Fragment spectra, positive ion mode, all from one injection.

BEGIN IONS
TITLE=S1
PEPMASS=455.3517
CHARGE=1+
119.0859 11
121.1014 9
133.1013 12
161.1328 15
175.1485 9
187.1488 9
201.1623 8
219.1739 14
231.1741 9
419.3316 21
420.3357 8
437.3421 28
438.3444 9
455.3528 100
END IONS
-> Ion C30H47O3+, likely [M+H]+ of C30H46O3; structure open. Retention time: 5.1 min.
Assigned peaks: m/z 455.3528 C30H47O3+ (precursor); m/z 437.3421 C30H45O2+ (H2O lost); m/z 419.3316 C30H43O+ (2 H2O lost); m/z 231.1741 C16H23O+; m/z 219.1739 C15H23O+; m/z 187.1488 C14H19+; m/z 175.1485 C13H19+; m/z 161.1328 C12H17+; m/z 133.1013 C10H13+; m/z 121.1014 C9H13+; m/z 119.0859 C9H11+

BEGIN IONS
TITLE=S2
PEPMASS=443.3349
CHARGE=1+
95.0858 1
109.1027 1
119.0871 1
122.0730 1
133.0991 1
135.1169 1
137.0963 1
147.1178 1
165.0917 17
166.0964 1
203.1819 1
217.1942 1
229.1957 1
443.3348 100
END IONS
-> Ion C23H48NaO6+, likely [M+Na]+ of C23H48O6; structure open. This ion alone may not settle the call. Retention time: 5.1 min.
Assigned peaks: m/z 443.3348 C23H48NaO6+ (precursor); m/z 217.1942 C16H25+; m/z 165.0917 C10H13O2+; m/z 135.1169 C10H15+; m/z 95.0858 C7H11+

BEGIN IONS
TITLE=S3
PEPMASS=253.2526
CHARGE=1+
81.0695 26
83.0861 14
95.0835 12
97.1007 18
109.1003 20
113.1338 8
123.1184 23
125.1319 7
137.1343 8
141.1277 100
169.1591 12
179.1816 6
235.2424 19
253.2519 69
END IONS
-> The ion is C17H33O+. May be an in-source fragment. Retention time: 5.1 min.
Assigned peaks: m/z 253.2519 C17H33O+ (precursor); m/z 235.2424 C17H31+ (H2O lost); m/z 169.1591 C11H21O+ (C6H12 lost); m/z 141.1277 C9H17O+; m/z 125.1319 C9H17+; m/z 97.1007 C7H13+; m/z 83.0861 C6H11+; m/z 81.0695 C6H9+

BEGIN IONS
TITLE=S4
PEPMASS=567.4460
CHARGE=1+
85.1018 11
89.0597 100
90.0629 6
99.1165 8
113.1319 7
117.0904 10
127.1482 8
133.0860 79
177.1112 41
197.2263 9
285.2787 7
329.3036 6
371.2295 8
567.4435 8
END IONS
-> Ion C30H63O9+, likely [M+H]+ of C30H62O9; structure open. Class: Organooxygen compounds. Retention time: 5.2 min.
Assigned peaks: m/z 567.4435 C30H63O9+ (precursor); m/z 371.2295 C16H35O9+; m/z 285.2787 C18H37O2+; m/z 197.2263 C14H29+; m/z 133.0860 C6H13O3+; m/z 127.1482 C9H19+; m/z 117.0904 C6H13O2+; m/z 113.1319 C8H17+; m/z 99.1165 C7H15+; m/z 89.0597 C4H9O2+; m/z 85.1018 C6H13+
Chance of each structure for C30H62O9 [M+H]+: 49% CCCCCCCCCCCCCCOCCOCCOCCOCCOCCOCCOCCOCCO; 51% something else

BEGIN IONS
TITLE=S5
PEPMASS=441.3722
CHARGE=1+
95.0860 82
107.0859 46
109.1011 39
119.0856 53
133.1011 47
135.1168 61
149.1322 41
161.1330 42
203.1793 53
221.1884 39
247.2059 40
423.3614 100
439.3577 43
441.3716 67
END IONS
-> The ion is C30H49O2+. Retention time: 5.3 min.
Assigned peaks: m/z 441.3716 C30H49O2+ (precursor); m/z 423.3614 C30H47O+ (H2O lost); m/z 247.2059 C17H27O+; m/z 203.1793 C15H23+; m/z 161.1330 C12H17+; m/z 149.1322 C11H17+; m/z 135.1168 C10H15+; m/z 133.1011 C10H13+; m/z 119.0856 C9H11+; m/z 109.1011 C8H13+; m/z 107.0859 C8H11+; m/z 95.0860 C7H11+

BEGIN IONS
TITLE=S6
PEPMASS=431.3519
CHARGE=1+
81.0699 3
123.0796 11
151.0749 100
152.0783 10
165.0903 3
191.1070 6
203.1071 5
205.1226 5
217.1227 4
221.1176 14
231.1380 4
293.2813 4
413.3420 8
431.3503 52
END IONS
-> The ion is C28H47O3+. Retention time: 5.3 min.
Assigned peaks: m/z 431.3503 C28H47O3+ (precursor); m/z 413.3420 C28H45O2+ (H2O lost); m/z 221.1176 C13H17O3+; m/z 217.1227 C14H17O2+; m/z 205.1226 C13H17O2+; m/z 203.1071 C13H15O2+; m/z 191.1070 C12H15O2+; m/z 151.0749 C9H11O2+; m/z 123.0796 C8H11O+

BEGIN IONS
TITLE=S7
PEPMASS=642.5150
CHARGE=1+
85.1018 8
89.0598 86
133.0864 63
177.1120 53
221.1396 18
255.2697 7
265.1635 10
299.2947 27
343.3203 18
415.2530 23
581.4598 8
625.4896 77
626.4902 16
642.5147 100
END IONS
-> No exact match. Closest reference: Polidocanol, CCCCCCCCCCCCOCCOCCOCCOCCOCCOCCOCCOCCOCCO ([M+NH4]+ 600.4681), shifted by +42.0470 (+C3H6). 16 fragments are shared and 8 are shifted. Formula C33H68O10, [M+NH4]+. The link is tentative. Retention time: 5.5 min.
Assigned peaks: m/z 642.5147 C33H72NO10+ (precursor); m/z 625.4896 C33H69O10+ (NH3 lost); m/z 415.2530 C18H39O10+; m/z 343.3203 C21H43O3+; m/z 299.2947 C19H39O2+; m/z 265.1635 C12H25O6+; m/z 255.2697 C17H35O+; m/z 221.1396 C10H21O5+; m/z 177.1120 C8H17O4+; m/z 133.0864 C6H13O3+; m/z 89.0598 C4H9O2+; m/z 85.1018 C6H13+

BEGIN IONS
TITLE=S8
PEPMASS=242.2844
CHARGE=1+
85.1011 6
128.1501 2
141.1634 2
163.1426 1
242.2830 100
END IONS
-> The ion is C16H36N+. Retention time: 5.6 min.
Assigned peaks: m/z 242.2830 C16H36N+ (precursor); m/z 141.1634 C10H21+; m/z 85.1011 C6H13+

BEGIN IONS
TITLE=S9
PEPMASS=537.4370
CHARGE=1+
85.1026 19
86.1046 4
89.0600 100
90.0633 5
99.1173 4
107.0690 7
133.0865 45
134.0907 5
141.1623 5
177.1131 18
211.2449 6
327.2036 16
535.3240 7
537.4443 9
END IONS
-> Ion C29H61O8+, likely [M+H]+ of C29H60O8; structure open. Retention time: 5.7 min.
Chance of each structure for C29H60O8 [M+H]+: 37% CCCCCCCCCCCCCCCOCCOCCOCCOCCOCCOCCOCCO; 3% CC(C)CCCC(C)CCCC(C)CCOCCOCCOCCOCCOCCOCCOCCO; 60% something else

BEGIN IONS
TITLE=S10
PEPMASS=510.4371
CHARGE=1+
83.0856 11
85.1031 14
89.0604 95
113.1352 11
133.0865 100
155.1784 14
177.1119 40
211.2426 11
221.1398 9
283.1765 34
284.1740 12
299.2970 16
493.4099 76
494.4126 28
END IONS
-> Ion C27H60NO7+, likely [M+NH4]+ of C27H56O7; structure open. Retention time: 5.8 min.
Assigned peaks: m/z 493.4099 C27H57O7+ (NH3 lost); m/z 283.1765 C12H27O7+; m/z 211.2426 C15H31+; m/z 83.0856 C6H11+
Chance of each structure for C27H56O7 [M+NH4]+: 50% CCCCCCCCCCCCCCCOCCOCCOCCOCCOCCOCCO; 50% something else

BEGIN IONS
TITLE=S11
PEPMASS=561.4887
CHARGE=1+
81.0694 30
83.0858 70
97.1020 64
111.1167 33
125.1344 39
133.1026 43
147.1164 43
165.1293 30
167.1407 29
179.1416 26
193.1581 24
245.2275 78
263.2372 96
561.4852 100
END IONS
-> The ion is C36H65O4+. Class: Fatty Acyls. Retention time: 6.1 min.
Assigned peaks: m/z 561.4852 C36H65O4+ (precursor); m/z 263.2372 C18H31O+; m/z 245.2275 C18H29+; m/z 193.1581 C13H21O+; m/z 147.1164 C11H15+; m/z 111.1167 C8H15+; m/z 97.1020 C7H13+; m/z 83.0858 C6H11+; m/z 81.0694 C6H9+

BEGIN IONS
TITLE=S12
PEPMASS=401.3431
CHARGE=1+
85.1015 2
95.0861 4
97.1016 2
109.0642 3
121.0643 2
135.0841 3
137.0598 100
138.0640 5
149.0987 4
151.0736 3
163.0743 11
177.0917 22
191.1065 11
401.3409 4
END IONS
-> The ion is C27H45O2+. Retention time: 6.2 min.
Assigned peaks: m/z 401.3409 C27H45O2+ (precursor); m/z 191.1065 C12H15O2+; m/z 177.0917 C11H13O2+; m/z 137.0598 C8H9O2+; m/z 95.0861 C7H11+
Chance of each structure for C27H44O2 [M+H]+: 30% CC(=CCCC1(C)CCc2cc(O)cc(C)c2O1)CCCC(C)CCCC(C)C; 70% something else

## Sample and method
Sample origin: Homo sapiens
Mass spectrometer: maXis
Study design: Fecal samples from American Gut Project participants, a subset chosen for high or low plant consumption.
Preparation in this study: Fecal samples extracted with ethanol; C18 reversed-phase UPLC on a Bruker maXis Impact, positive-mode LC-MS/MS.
Extract: ethanol
Method: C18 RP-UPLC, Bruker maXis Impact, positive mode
Material: feces
Project: AGP high/low plant consumption subset
Keywords: fecal, human
